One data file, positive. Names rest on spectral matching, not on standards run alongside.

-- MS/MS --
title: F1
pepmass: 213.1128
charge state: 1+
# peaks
97.0647: 100.0 "C6H9O+ (loss of C5H8O3)"
69.0697: 66.1 "C5H9+ (loss of C6H8O4)"
81.0697: 43.4 "C6H9+ (loss of C5H8O4)"
55.0178: 36.2 "C3H3O+ (loss of C8H14O3)"
55.0541: 33.4 "C4H7+ (loss of C7H10O4)"
143.0340: 33.0 "C6H7O4+ (loss of C5H10)"
93.0698: 28.6 "C7H9+ (loss of C4H8O4)"
67.0541: 28.0 "C5H7+ (loss of C6H10O4)"
95.0854: 26.7 "C7H11+ (loss of C4H6O4)"
79.0541: 22.2 "C6H7+ (loss of C5H10O4)"
-> Ion formula C11H17O4+; adduct and structure open. Retention time: 0.6 min.

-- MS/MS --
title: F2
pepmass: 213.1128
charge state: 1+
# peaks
97.0647: 100.0 "C6H9O+ (loss of C5H8O3)"
69.0697: 60.7 "C5H9+ (loss of C6H8O4)"
81.0697: 46.2 "C6H9+ (loss of C5H8O4)"
55.0542: 41.6 "C4H7+ (loss of C7H10O4)"
55.0178: 36.8 "C3H3O+ (loss of C8H14O3)"
67.0541: 32.3 "C5H7+ (loss of C6H10O4)"
95.0854: 29.2 "C7H11+ (loss of C4H6O4)"
79.0541: 27.3 "C6H7+ (loss of C5H10O4)"
143.0340: 27.1 "C6H7O4+ (loss of C5H10)"
93.0698: 24.2 "C7H9+ (loss of C4H8O4)"
-> Ion formula C11H17O4+; adduct and structure open. Retention time: 0.6 min.

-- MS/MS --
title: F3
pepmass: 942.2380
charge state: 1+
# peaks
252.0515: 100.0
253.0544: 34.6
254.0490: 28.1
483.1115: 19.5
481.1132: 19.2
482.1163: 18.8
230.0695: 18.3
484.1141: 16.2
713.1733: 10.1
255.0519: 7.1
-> Not annotated. Retention time: 0.8 min.

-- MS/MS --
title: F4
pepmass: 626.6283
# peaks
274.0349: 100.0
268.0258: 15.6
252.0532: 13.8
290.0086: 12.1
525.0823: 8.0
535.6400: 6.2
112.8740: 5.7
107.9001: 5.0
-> Unknown. Retention time: 0.8 min.

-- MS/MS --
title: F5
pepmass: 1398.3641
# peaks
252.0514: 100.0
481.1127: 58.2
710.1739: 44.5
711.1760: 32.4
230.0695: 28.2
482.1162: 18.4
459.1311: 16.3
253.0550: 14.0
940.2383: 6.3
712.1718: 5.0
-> No annotation. Retention time: 0.9 min.

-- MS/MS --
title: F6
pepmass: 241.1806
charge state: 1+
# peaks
81.0697: 100.0 "C6H9+ (loss of C8H16O3)"
95.0854: 88.4 "C7H11+ (loss of C7H14O3)"
67.0541: 85.1 "C5H7+ (loss of C9H18O3)"
93.0698: 70.2 "C7H9+ (loss of C7H16O3)"
55.0542: 66.7 "C4H7+ (loss of C10H18O3)"
107.0855: 51.0 "C8H11+ (loss of C6H14O3)"
69.0697: 49.8 "C5H9+ (loss of C9H16O3)"
79.0541: 46.6 "C6H7+ (loss of C8H18O3)"
57.0698: 40.2 "C4H9+ (loss of C10H16O3)"
109.1010: 37.5 "C8H13+ (loss of C6H12O3)"
-> Ion formula C14H25O3+; adduct and structure open. Retention time: 0.6 min.

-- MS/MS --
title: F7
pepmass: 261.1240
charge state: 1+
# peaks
120.0808: 100.0 "C8H10N+ (loss of C6H7NO3)"
70.0650: 52.5 "C4H8N+ (loss of C10H9NO3)"
136.0758: 35.4 "C8H10NO+ (loss of C6H7NO2)"
86.0599: 35.3 "C4H8NO+ (loss of C10H9NO2)"
68.0493: 22.7 "C4H6N+ (loss of C10H11NO3)"
107.0491: 22.0 "C7H7O+ (loss of C7H10N2O2)"
114.0549: 15.6 "C5H8NO2+ (loss of C9H9NO)"
98.0601: 14.6 "C5H8NO+ (loss of C9H9NO2)"
155.0813: 7.7 "C7H11N2O2+ (loss of C7H6O)"
91.0540: 6.7 "C7H7+ (loss of C7H10N2O3)"
-> Ion formula C14H17N2O3+; adduct and structure open. Class: Carboxylic acids and derivatives. Retention time: 0.6 min.

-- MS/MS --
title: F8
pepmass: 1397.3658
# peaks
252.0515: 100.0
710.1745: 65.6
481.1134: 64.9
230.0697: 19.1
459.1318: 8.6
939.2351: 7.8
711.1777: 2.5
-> Unassigned. Retention time: 0.9 min.

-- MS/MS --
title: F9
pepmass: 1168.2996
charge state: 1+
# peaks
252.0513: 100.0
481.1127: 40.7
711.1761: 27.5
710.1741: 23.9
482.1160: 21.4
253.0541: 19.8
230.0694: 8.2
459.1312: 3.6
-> No annotation. Retention time: 0.8 min.

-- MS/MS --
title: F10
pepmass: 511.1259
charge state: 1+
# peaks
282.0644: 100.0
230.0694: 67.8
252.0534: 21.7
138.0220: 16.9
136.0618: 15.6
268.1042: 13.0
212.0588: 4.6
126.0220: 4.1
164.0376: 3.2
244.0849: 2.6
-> Unknown. Retention time: 0.9 min.

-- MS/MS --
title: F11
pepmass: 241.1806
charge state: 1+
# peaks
95.0854: 100.0 "C7H11+ (loss of C7H14O3)"
67.0541: 92.4 "C5H7+ (loss of C9H18O3)"
81.0698: 89.8 "C6H9+ (loss of C8H16O3)"
55.0542: 85.9 "C4H7+ (loss of C10H18O3)"
93.0697: 73.3 "C7H9+ (loss of C7H16O3)"
69.0697: 58.5 "C5H9+ (loss of C9H16O3)"
79.0541: 55.1 "C6H7+ (loss of C8H18O3)"
107.0855: 48.1 "C8H11+ (loss of C6H14O3)"
109.1012: 37.6 "C8H13+ (loss of C6H12O3)"
57.0698: 37.6 "C4H9+ (loss of C10H16O3)"
-> Ion formula C14H25O3+; adduct and structure open. Retention time: 0.6 min.

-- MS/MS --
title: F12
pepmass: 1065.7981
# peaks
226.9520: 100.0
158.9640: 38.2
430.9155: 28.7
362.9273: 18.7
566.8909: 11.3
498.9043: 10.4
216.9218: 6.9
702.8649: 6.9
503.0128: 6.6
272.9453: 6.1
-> Not annotated. Retention time: 0.8 min.

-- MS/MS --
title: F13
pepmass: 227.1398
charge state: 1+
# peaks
86.0969: 100.0 "C5H12N+ (loss of C6H7NO3)"
95.0861: 93.0 "C7H11+ (loss of C4H8N2O3)"
67.0546: 84.8 "C5H7+ (loss of C6H12N2O3)"
55.0545: 80.4 "C4H7+ (loss of C7H12N2O3)"
81.0703: 80.0 "C6H9+ (loss of C5H10N2O3)"
69.0702: 60.7 "C5H9+ (loss of C6H10N2O3)"
86.0605: 59.4 "C4H8NO+ (loss of C7H11NO2)"
93.0704: 46.9 "C7H9+ (loss of C4H10N2O3)"
107.0862: 39.3 "C8H11+ (loss of C3H8N2O3)"
68.0498: 37.3 "C4H6N+ (loss of C7H13NO3)"
-> Ion C11H19N2O3+, likely [M+H]+ of C11H18N2O3; structure open. Class: Carboxylic acids and derivatives. Retention time: 0.7 min.
Candidates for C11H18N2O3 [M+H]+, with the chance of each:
- 14% CC(C)CC1NC(=O)C2C(O)CCN2C1=O
- 86% none of these

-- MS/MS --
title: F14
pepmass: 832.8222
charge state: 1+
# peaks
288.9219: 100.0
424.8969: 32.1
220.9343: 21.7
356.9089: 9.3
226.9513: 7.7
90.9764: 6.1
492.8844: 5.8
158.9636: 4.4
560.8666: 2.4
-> No confident match or formula. Retention time: 0.8 min.

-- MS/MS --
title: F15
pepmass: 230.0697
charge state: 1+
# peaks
138.0220: 100.0 "C3H8NO3S+ (loss of C3H8O3)"
126.0220: 39.7 "C2H8NO3S+ (loss of C4H8O3)"
56.0495: 19.8 "C3H6N+ (loss of C3H10O6S)"
120.0114: 19.7 "C3H6NO2S+ (loss of C3H10O4)"
108.0114: 13.8 "C2H6NO2S+ (loss of C4H10O4)"
164.0378: 13.8 "C5H10NO3S+ (loss of CH6O3)"
57.0335: 11.6 "C3H5O+ (loss of C3H11NO5S)"
230.0697: 5.0 "C6H16NO6S+ (precursor)"
68.0495: 2.7
-> C6H15NO6S, seen as [M+H]+. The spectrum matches TES, O=S(=O)(O)CCNC(CO)(CO)CO (MSI level 2). Possibly an in-source product of F10. Retention time: 0.8 min.

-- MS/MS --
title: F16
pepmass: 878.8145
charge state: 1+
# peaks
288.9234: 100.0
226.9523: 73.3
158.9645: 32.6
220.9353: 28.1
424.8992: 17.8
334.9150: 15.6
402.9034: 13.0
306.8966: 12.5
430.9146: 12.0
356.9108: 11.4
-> No annotation. Retention time: 0.7 min.

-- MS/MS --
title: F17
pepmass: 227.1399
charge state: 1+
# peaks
86.0963: 100.0 "C5H12N+ (loss of C6H7NO3)"
95.0854: 89.5 "C7H11+ (loss of C4H8N2O3)"
67.0541: 76.2 "C5H7+ (loss of C6H12N2O3)"
81.0698: 74.0 "C6H9+ (loss of C5H10N2O3)"
55.0542: 68.5 "C4H7+ (loss of C7H12N2O3)"
86.0599: 61.1 "C4H8NO+ (loss of C7H11NO2)"
69.0698: 50.2 "C5H9+ (loss of C6H10N2O3)"
107.0855: 43.8 "C8H11+ (loss of C3H8N2O3)"
93.0698: 43.5 "C7H9+ (loss of C4H10N2O3)"
68.0494: 42.7 "C4H6N+ (loss of C7H13NO3)"
-> Ion C11H19N2O3+, likely [M+H]+ of C11H18N2O3; structure open. Class: Carboxylic acids and derivatives. Retention time: 0.6 min.
Candidates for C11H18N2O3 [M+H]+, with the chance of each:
- 14% CC(C)CC1NC(=O)C2C(O)CCN2C1=O
- 86% none of these

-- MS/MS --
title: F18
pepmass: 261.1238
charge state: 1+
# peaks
120.0808: 100.0 "C8H10N+ (loss of C6H7NO3)"
115.0364: 55.8
70.0650: 53.0 "C4H8N+ (loss of C10H9NO3)"
86.0599: 45.7 "C4H8NO+ (loss of C10H9NO2)"
136.0757: 42.5 "C8H10NO+ (loss of C6H7NO2)"
68.0493: 24.6 "C4H6N+ (loss of C10H11NO3)"
107.0491: 22.0 "C7H7O+ (loss of C7H10N2O2)"
169.0472: 19.2
114.0550: 16.2 "C5H8NO2+ (loss of C9H9NO)"
98.0599: 14.9 "C5H8NO+ (loss of C9H9NO2)"
-> Ion C14H17N2O3+, likely [M+H]+ of C14H16N2O3; structure open. Class: Carboxylic acids and derivatives. Retention time: 0.9 min.
Candidates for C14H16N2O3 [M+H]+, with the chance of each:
- 30% cyclo(Phe-4-Hyp), O=C1C(Cc2ccccc2)N=C(O)C2CC(O)CN12
- 27% cyclo(tyrosyl-prolyl), O=C1NC(Cc2ccc(O)cc2)C(=O)N2CCCC12
- 9% cyclo(-L-Phe-D-6-Hyp), O=C1C(Cc2ccccc2)N=C(O)C2(O)CCCN12
- 3% O=C1NC(Cc2ccccc2)C(=O)N2CCC(O)C12
- 31% none of these

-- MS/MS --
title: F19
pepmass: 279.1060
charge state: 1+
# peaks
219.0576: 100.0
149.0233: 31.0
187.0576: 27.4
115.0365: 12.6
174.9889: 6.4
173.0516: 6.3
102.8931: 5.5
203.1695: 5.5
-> No confident match or formula. Retention time: 1.1 min.

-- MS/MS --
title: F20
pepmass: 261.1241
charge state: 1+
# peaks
120.0807: 100.0 "C8H10N+ (loss of C6H7NO3)"
70.0650: 56.9 "C4H8N+ (loss of C10H9NO3)"
136.0758: 46.1 "C8H10NO+ (loss of C6H7NO2)"
86.0599: 34.1 "C4H8NO+ (loss of C10H9NO2)"
107.0490: 26.2 "C7H7O+ (loss of C7H10N2O2)"
68.0493: 20.0 "C4H6N+ (loss of C10H11NO3)"
114.0548: 17.1 "C5H8NO2+ (loss of C9H9NO)"
98.0599: 14.6 "C5H8NO+ (loss of C9H9NO2)"
155.0813: 6.2 "C7H11N2O2+ (loss of C7H6O)"
261.1248: 6.1 "C14H17N2O3+ (precursor)"
-> Ion formula C14H17N2O3+; adduct and structure open. Class: Carboxylic acids and derivatives. Retention time: 0.5 min.

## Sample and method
Organism or sample type: Streptomyces coelicolor
Mass spectrometer: Orbitrap ID-X
Method: Orbitrap ID-X LC-MS/MS
Extract: butanol
Title: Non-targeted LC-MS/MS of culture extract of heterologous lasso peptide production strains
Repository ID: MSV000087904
